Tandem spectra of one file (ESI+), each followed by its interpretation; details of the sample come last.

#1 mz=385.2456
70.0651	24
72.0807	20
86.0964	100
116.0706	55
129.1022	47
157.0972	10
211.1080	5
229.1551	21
Ion C18H33N4O5+, likely [M+H]+ of C18H32N4O5; structure open. Confidence 0.97. Retention 3.8 min.
Assigned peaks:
  70.0651: C4H8N+
  72.0807: C4H10N+
  86.0964: C5H12N+
  116.0706: C5H10NO2+
  129.1022: C6H13N2O+
  157.0972: C7H13N2O2+
  211.1080: C10H15N2O3+
  229.1551: C11H21N2O3+

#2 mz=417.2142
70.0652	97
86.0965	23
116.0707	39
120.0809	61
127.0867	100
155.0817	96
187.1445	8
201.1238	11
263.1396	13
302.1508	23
Ion C21H29N4O5+, likely [M+H]+ of C21H28N4O5; structure open. Likely class: Polypeptides. Confidence 0.99. Retention 3.8 min.
Candidates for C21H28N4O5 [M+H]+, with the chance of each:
  NCC(=O)N1CCCC1C(=O)NC(Cc1ccccc1)C(=O)N1CCCC1C(=O)O (in silico) (0.21)
  something else (0.79)
Assigned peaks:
  70.0652: C4H8N+
  86.0965: C5H12N+
  116.0707: C5H10NO2+
  120.0809: C8H10N+
  127.0867: C6H11N2O+
  155.0817: C7H11N2O2+
  187.1445: C9H19N2O2+
  201.1238: C9H17N2O3+
  263.1396: C14H19N2O3+
  302.1508: C16H20N3O3+

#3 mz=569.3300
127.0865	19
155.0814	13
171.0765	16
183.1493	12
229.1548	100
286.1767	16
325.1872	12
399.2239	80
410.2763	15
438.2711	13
Ion C26H45N6O8+, likely [M+H]+ of C26H44N6O8; structure open. Confidence 0.93. Retention 3.8 min.
Assigned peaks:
  127.0865: C6H11N2O+
  155.0814: C7H11N2O2+
  171.0765: C7H11N2O3+
  183.1493: C10H19N2O+
  229.1548: C11H21N2O3+
  286.1767: C13H24N3O4+
  325.1872: C15H25N4O4+
  399.2239: C18H31N4O6+
  438.2711: C21H36N5O5+

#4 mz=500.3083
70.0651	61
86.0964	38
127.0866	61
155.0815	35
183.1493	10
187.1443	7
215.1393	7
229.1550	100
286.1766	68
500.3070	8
Ion C23H42N5O7+, likely [M+H]+ of C23H41N5O7; structure open. Likely class: Polypeptides. Confidence 1.00. Retention 3.8 min.
Assigned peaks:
  70.0651: C4H8N+
  86.0964: C5H12N+
  127.0866: C6H11N2O+
  155.0815: C7H11N2O2+
  183.1493: C10H19N2O+
  187.1443: C9H19N2O2+
  215.1393: C10H19N2O3+
  229.1550: C11H21N2O3+
  286.1766: C13H24N3O4+
  500.3070: C23H42N5O7+ precursor

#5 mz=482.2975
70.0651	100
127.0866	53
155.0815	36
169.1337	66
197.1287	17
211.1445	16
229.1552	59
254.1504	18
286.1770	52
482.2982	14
Ion C23H40N5O6+, likely [M+H]+ of C23H39N5O6; structure open. Confidence 0.99. Retention 3.9 min.
Assigned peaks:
  70.0651: C4H8N+
  127.0866: C6H11N2O+
  155.0815: C7H11N2O2+
  169.1337: C9H17N2O+
  197.1287: C10H17N2O2+
  211.1445: C11H19N2O2+
  229.1552: C11H21N2O3+
  254.1504: C12H20N3O3+
  286.1770: C13H24N3O4+
  482.2982: C23H40N5O6+ precursor

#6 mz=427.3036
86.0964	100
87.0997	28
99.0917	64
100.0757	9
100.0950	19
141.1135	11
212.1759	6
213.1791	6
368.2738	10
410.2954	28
Level 3: C20H38N6O4 | [M+H]+ | leupeptin or isomer | C(C)(=O)NC(CC(C)C)C(=O)NC(CC(C)C)C(=O)NC(C=O)CCCN=C(N)N. Retention 3.9 min.
Assigned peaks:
  86.0964: C5H12N+
  99.0917: C5H11N2+
  100.0757: C5H10NO+
  141.1135: C6H13N4+
  212.1759: C11H22N3O+

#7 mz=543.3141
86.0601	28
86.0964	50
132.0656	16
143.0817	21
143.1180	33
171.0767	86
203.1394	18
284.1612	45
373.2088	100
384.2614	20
Ion C24H43N6O8+, likely [M+H]+ of C24H42N6O8; structure open. Likely class: Carboxylic acids and derivatives. Confidence 0.95. Retention 3.8 min.
Assigned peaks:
  86.0601: C4H8NO+
  86.0964: C5H12N+
  132.0656: C5H10NO3+
  143.0817: C6H11N2O2+
  143.1180: C7H15N2O+
  171.0767: C7H11N2O3+
  203.1394: C9H19N2O3+
  284.1612: C13H22N3O4+
  373.2088: C16H29N4O6+
  384.2614: C18H34N5O4+

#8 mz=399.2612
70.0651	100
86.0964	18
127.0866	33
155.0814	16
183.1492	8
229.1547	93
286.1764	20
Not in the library, but it fragments like diprotin A (CCC(C)C(N)C(=O)N1CCCC1C(=O)NC(C(=O)O)C(C)CC) offset by +57.0215 = +C2H3NO. Likely C19H34N4O5, observed as [M+H]+. The scaffold is a hypothesis. Retention 3.8 min.
Assigned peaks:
  70.0651: C4H8N+
  86.0964: C5H12N+
  127.0866: C6H11N2O+
  155.0814: C7H11N2O2+
  183.1492: C10H19N2O+
  229.1547: C11H21N2O3+
  286.1764: C13H24N3O4+

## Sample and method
Organism or sample type: Burkholderia
Mass spectrometer: Orbitrap ID-X
Extract: butanol
Medium: 2S4G
Method: Orbitrap ID-X LC-MS/MS
Dataset: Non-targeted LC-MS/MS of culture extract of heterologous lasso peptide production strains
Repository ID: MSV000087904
